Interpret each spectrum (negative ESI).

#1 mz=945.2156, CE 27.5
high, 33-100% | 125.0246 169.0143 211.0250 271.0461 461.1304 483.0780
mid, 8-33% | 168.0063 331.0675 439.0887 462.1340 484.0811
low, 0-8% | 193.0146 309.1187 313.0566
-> No annotation.

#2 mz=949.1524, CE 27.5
high, 33-100% | 125.0246 [C6H5O3-] 169.0144 [C7H5O5-] 635.0895 [C27H23O18-]
mid, 8-33% | 107.0139 636.0921
low, 0-8% | 123.0093 168.0064 211.0245 [C9H7O6-] 289.0720 [C15H13O6-] 313.0584 407.0754 425.0874 [C22H17O9-] 465.0685 [C20H17O13-] 483.0762
-> C40H37O27-; most likely C40H38O27 as [M-H]-. No structure assigned. Likely class: Tannins. (p = 0.92).

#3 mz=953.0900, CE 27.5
high, 33-100% | 125.0246 [C6H5O3-] 169.0143 [C7H5O5-] 245.0092 247.0250 [C12H7O6-] 273.0043 291.0154 [C13H7O8-] 300.9993 617.0786 [C27H21O17-]
mid, 8-33% | 189.0194 217.0140 219.0304 [C11H7O5-] 298.9832 465.0681 [C20H17O13-] 739.0803 [C33H23O20-]
-> C41H29O27-; most likely C41H30O27 as [M-H]-. No structure assigned. (p = 0.95).

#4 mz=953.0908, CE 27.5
high, 33-100% | 300.9992
mid, 8-33% | 123.0090 125.0245 [C6H5O3-] 169.0144 [C7H5O5-] 229.0143 245.0092 247.0247 [C12H7O6-] 270.9889 273.0043 298.9836 465.0681 [C20H17O13-] 749.0640 [C34H21O20-] 767.0740 [C34H23O21- loss of C7H6O6]
low, 0-8% | 299.9909
-> C41H29O27-; most likely C41H30O27 as [M-H]-. No structure assigned. Likely class: Tannins. (p = 0.97).

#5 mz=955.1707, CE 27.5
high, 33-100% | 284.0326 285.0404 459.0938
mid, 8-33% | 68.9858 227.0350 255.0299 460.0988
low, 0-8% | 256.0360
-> No annotation.

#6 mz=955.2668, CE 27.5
high, 33-100% | 117.0348 [C8H5O-] 145.0297 [C9H5O2-]
mid, 8-33% | 119.0504 [C8H7O-] 809.2306 [C40H41O18- loss of C9H6O2]
low, 0-8% | 146.0332 163.0403 [C9H7O3-] 955.2689 [C49H47O20- precursor]
-> C49H47O20-; most likely C49H48O20 as [M-H]-. No structure assigned. (p = 0.99).
Structure candidates for C49H48O20 [M-H]-, most likely first: Vanicoside B, COc1cc(C=CC(=O)OCC2OC(OC3(COC(=O)C=Cc4ccc(O)cc4)OC(COC(=O)C=Cc4ccc(O)cc4)C(O)C3OC(=O)C=Cc3ccc(O)cc3)C(O)C(O)C2O)ccc1O 0.13; COc1cc(C=CC(=O)OCC2OC(OC3(CO)OC(COC(=O)C=Cc4ccc(O)cc4)C(O)C3OC(=O)C=Cc3ccc(O)cc3)C(O)C(OC(=O)C=Cc3ccc(O)cc3)C2O)ccc1O 0.04; COc1cc(C=CC(=O)OCC2OC(COC(=O)C=Cc3ccc(O)cc3)(OC3OC(COC(=O)C=Cc4ccc(O)cc4)C(O)C(O)C3O)C(OC(=O)C=Cc3ccc(O)cc3)C2O)ccc1O 0.03; other 0.80

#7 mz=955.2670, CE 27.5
high, 33-100% | 117.0348 [C8H5O-] 145.0297 [C9H5O2-]
mid, 8-33% | 119.0505 [C8H7O-] 163.0403 [C9H7O3-] 226.0638 [C14H10O3-•] 713.1724 [C34H33O17-] 955.2668 [C49H47O20- precursor]
low, 0-8% | 241.0874 [C15H13O3-] 567.1364 [C25H27O15-] 809.2300 [C40H41O18- loss of C9H6O2]
-> C49H47O20-; most likely C49H48O20 as [M-H]-. No structure assigned. (p = 0.96).
Structure candidates for C49H48O20 [M-H]-, most likely first: Vanicoside B, COc1cc(C=CC(=O)OCC2OC(OC3(COC(=O)C=Cc4ccc(O)cc4)OC(COC(=O)C=Cc4ccc(O)cc4)C(O)C3OC(=O)C=Cc3ccc(O)cc3)C(O)C(O)C2O)ccc1O 0.13; COc1cc(C=CC(=O)OCC2OC(OC3(CO)OC(COC(=O)C=Cc4ccc(O)cc4)C(O)C3OC(=O)C=Cc3ccc(O)cc3)C(O)C(OC(=O)C=Cc3ccc(O)cc3)C2O)ccc1O 0.04; COc1cc(C=CC(=O)OCC2OC(COC(=O)C=Cc3ccc(O)cc3)(OC3OC(COC(=O)C=Cc4ccc(O)cc4)C(O)C(O)C3O)C(OC(=O)C=Cc3ccc(O)cc3)C2O)ccc1O 0.03; other 0.80

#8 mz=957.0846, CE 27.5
high, 33-100% | 300.9993
mid, 8-33% | 229.0144 257.0095 275.0200 [C13H7O7-] 302.0025
low, 0-8% | 185.0246 201.0196 299.9908 613.0479 [C27H17O17-] 633.0731 [C27H21O18-] 783.0697 [C34H23O22- loss of C6H6O6]
-> The ion is C40H29O28-. (p = 0.94).

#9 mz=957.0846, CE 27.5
high, 33-100% | 300.9993
mid, 8-33% | 229.0144 257.0095 275.0200 [C13H7O7-] 302.0025
low, 0-8% | 185.0246 201.0196 299.9908 613.0479 [C27H17O17-] 633.0731 [C27H21O18-] 783.0697 [C34H23O22- loss of C6H6O6]
-> The ion is C40H29O28-. (p = 0.94).

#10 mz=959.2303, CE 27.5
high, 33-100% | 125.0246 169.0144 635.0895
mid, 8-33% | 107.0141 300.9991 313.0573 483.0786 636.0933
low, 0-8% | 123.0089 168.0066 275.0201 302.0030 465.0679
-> No confident match or formula.

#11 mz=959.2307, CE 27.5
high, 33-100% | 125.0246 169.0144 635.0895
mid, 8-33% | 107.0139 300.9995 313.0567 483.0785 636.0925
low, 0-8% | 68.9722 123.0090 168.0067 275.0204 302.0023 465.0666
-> No confident match or formula.

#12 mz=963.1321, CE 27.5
high, 33-100% | 275.0200 [C13H7O7-] 300.9993 481.0627 [C20H17O14-]
mid, 8-33% | 229.0146 257.0092 302.0025 482.0667
low, 0-8% | 69.0004 185.0242 201.0197 203.0355 [C11H7O4-] 247.0250 [C12H7O6-] 276.0234 421.0434
-> The ion is C40H35O28-. Likely class: Tannins. (p = 1.00).

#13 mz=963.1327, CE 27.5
high, 33-100% | 275.0200 [C13H7O7-] 300.9992 481.0627 [C20H17O14-]
mid, 8-33% | 229.0141 257.0094 302.0030
low, 0-8% | 185.0243 201.0197 203.0350 [C11H7O4-] 245.0094 247.0246 [C12H7O6-] 276.0229 421.0408 [C18H13O12-] 482.0664
-> The ion is C40H35O28-. Likely class: Tannins. (p = 1.00).

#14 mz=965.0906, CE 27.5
high, 33-100% | 300.9992
mid, 8-33% | 245.0094 273.0044 275.0201 [C13H7O7-] 298.9836 933.0641 [C41H25O26- loss of CH4O]
low, 0-8% | 189.0196 201.0194 217.0142 229.0142 270.9889 299.9908 302.0027 965.0910 [C42H29O27- precursor]
-> C42H29O27-; most likely C42H30O27 as [M-H]-. No structure assigned. (p = 0.92).

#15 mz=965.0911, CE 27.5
high, 33-100% | 300.9992
mid, 8-33% | 245.0096 270.9889 273.0045 275.0200 [C13H7O7-] 298.9837
low, 0-8% | 125.0246 [C6H5O3-] 169.0147 [C7H5O5-] 201.0195 217.0145 229.0146 299.9911 302.0022 933.0651 [C41H25O26- loss of CH4O]
-> C42H29O27-; most likely C42H30O27 as [M-H]-. No structure assigned. (p = 0.92).

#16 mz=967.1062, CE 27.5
high, 33-100% | 169.0145 [C7H5O5-] 245.0093 273.0043
mid, 8-33% | 123.0090 125.0246 [C6H5O3-] 189.0195 217.0143 247.0248 [C12H7O6-] 270.9887 291.0149 [C13H7O8-] 298.9840 300.9990 617.0785 [C27H21O17-] 739.0771
-> C42H31O27-; most likely C42H32O27 as [M-H]-. No structure assigned. (p = 0.94).

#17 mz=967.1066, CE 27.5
high, 33-100% | 300.9994
mid, 8-33% | 123.0090 125.0246 [C6H5O3-] 169.0145 [C7H5O5-] 229.0146 245.0089 270.9886 273.0042 298.9839 299.9907 302.0029 465.0680 [C20H17O13-] 749.0646 [C34H21O20-] 767.0753 [C34H23O21-]
-> C42H31O27-; most likely C42H32O27 as [M-H]-. No structure assigned. (p = 0.95).

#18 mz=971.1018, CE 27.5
high, 33-100% | 300.9993 337.0204 [C14H9O10-] 633.0739 [C27H21O18-]
mid, 8-33% | 133.0661 [C9H9O-] 151.0402 [C8H7O3-] 159.0453 [C10H7O2-] 161.0611 [C10H9O2-] 163.0402 [C9H7O3-] 187.0403 [C11H7O3-] 193.0143 [C9H5O5-] 205.0507 [C11H9O4-] 249.0408 [C12H9O6-] 275.0200 [C13H7O7-] 634.0771
-> The ion is C41H31O28-. (p = 0.99).

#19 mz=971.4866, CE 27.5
high, 33-100% | 71.0139 [C3H3O2-] 73.0295 [C3H5O2-] 89.0245 [C3H5O3-] 101.0246 [C4H5O3-] 113.0246 [C5H5O3-] 119.0352 [C4H7O4-] 161.0456 [C6H9O5-] 179.0565 [C6H11O6-] 399.2391 [C21H35O7-]
mid, 8-33% | 85.0296 [C4H5O2-] 143.0353 [C6H7O4-] 149.0456 [C5H9O5-] 381.2281 [C21H33O6-] 441.2509 [C23H37O8-]
-> The ion is C48H75O20-. (p = 0.93).

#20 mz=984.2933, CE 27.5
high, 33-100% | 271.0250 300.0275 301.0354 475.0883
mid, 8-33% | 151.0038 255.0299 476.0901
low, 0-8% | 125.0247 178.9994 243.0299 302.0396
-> Not annotated.

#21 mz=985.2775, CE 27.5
high, 33-100% | 117.0348 [C8H5O-] 145.0297 [C9H5O2-]
mid, 8-33% | 160.0167 175.0402 [C10H7O3-] 839.2409 [C41H43O19- loss of C9H6O2]
low, 0-8% | 119.0504 [C8H7O-] 134.0376 985.2772 [C50H49O21- precursor]
-> C50H49O21-; most likely C50H50O21 as [M-H]-. No structure assigned. Likely class: Carboxylic acids and derivatives. (p = 0.99).

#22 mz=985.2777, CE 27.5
high, 33-100% | 117.0348 [C8H5O-] 145.0297 [C9H5O2-]
mid, 8-33% | 132.0219 160.0168 175.0402 [C10H7O3-] 839.2404 [C41H43O19- loss of C9H6O2] 985.2779 [C50H49O21- precursor]
low, 0-8% | 119.0504 [C8H7O-] 134.0376 161.0246 [C9H5O3-] 163.0404 [C9H7O3-] 193.0507 [C10H9O4-] 809.2304 [C40H41O18- loss of C10H8O3]
-> C50H49O21-; most likely C50H50O21 as [M-H]-. No structure assigned. (p = 0.99).

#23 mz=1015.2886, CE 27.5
high, 33-100% | 117.0348 [C8H5O-] 132.0219 145.0297 [C9H5O2-] 160.0168 175.0402 [C10H7O3-]
mid, 8-33% | 119.0503 [C8H7O-] 134.0376 [C8H6O2-•] 161.0246 [C9H5O3-] 193.0507 [C10H9O4-] 821.2300 [C41H41O18- loss of C10H10O4] 839.2411 [C41H43O19- loss of C10H8O3] 1015.2878 [C51H51O22- precursor]
low, 0-8% | 163.0400 [C9H7O3-] 869.2575
-> The ion is C51H51O22-. (p = 1.00).

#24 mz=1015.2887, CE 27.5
high, 33-100% | 132.0218 145.0296 [C9H5O2-] 160.0167 175.0401 [C10H7O3-]
mid, 8-33% | 117.0348 [C8H5O-] 119.0504 [C8H7O-] 134.0376 [C8H6O2-•] 161.0244 [C9H5O3-] 193.0507 [C10H9O4-] 839.2411 [C41H43O19- loss of C10H8O3] 1015.2844 [C51H51O22- precursor]
low, 0-8% | 176.0450 693.2093 840.2388
-> The ion is C51H51O22-. (p = 1.00).

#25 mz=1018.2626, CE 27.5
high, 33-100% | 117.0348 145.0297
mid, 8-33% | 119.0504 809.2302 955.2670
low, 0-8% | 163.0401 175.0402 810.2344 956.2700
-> Unassigned.

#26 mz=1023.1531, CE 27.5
high, 33-100% | 85.0296 [C4H5O2-] 209.0304 [C6H9O8-] 633.0737 [C27H21O18-]
mid, 8-33% | 191.0201 [C6H7O7-] 275.0199 [C13H7O7-] 300.9995 371.0628 [C15H15O11-] 651.0821
low, 0-8% | 71.0139 [C3H3O2-] 125.0246 [C6H5O3-] 147.0303 [C5H7O5-] 231.0308 [C12H7O5-] 249.0401 [C12H9O6-] 634.0784
-> The ion is C42H39O30-. Likely class: Tannins. (p = 0.90).

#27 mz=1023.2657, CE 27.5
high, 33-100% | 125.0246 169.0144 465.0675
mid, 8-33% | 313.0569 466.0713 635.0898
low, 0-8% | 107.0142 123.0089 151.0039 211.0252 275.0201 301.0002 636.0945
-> No annotation.

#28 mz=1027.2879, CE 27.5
high, 33-100% | 117.0348 [C8H5O-] 145.0297 [C9H5O2-]
mid, 8-33% | 119.0503 [C8H7O-] 132.0218 133.0297 [C8H5O2-] 134.0376 160.0168 161.0246 [C9H5O3-] 175.0401 [C10H7O3-] 881.2516 [C43H45O20- loss of C9H6O2] 1027.2888 [C52H51O22- precursor]
low, 0-8% | 135.0455 [C8H7O2-] 163.0402 [C9H7O3-] 851.2390 [C42H43O19- loss of C10H8O3]
-> C52H51O22-; most likely C52H52O22 as [M-H]-. No structure assigned. (p = 0.99).

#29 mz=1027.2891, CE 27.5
high, 33-100% | 117.0348 [C8H5O-] 132.0219 145.0297 [C9H5O2-] 160.0168 175.0402 [C10H7O3-]
mid, 8-33% | 119.0504 [C8H7O-] 133.0302 [C8H5O2-] 134.0377 161.0246 [C9H5O3-] 163.0403 [C9H7O3-] 851.2408 [C42H43O19- loss of C10H8O3] 881.2507 [C43H45O20- loss of C9H6O2] 1027.2888 [C52H51O22- precursor]
low, 0-8% | 193.0506 [C10H9O4-]
-> C52H51O22-; most likely C52H52O22 as [M-H]-. No structure assigned. (p = 0.99).

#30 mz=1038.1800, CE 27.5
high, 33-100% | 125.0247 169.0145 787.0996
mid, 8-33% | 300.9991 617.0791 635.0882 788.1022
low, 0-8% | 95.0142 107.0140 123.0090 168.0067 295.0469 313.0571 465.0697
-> Unknown.

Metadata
Species named by the depositors: Persicaria chinensis
Mass spectrometer: Q Exactive
Dataset: Reference metabolome of Persicaria chinensis, several tissues, redundant spectra removed
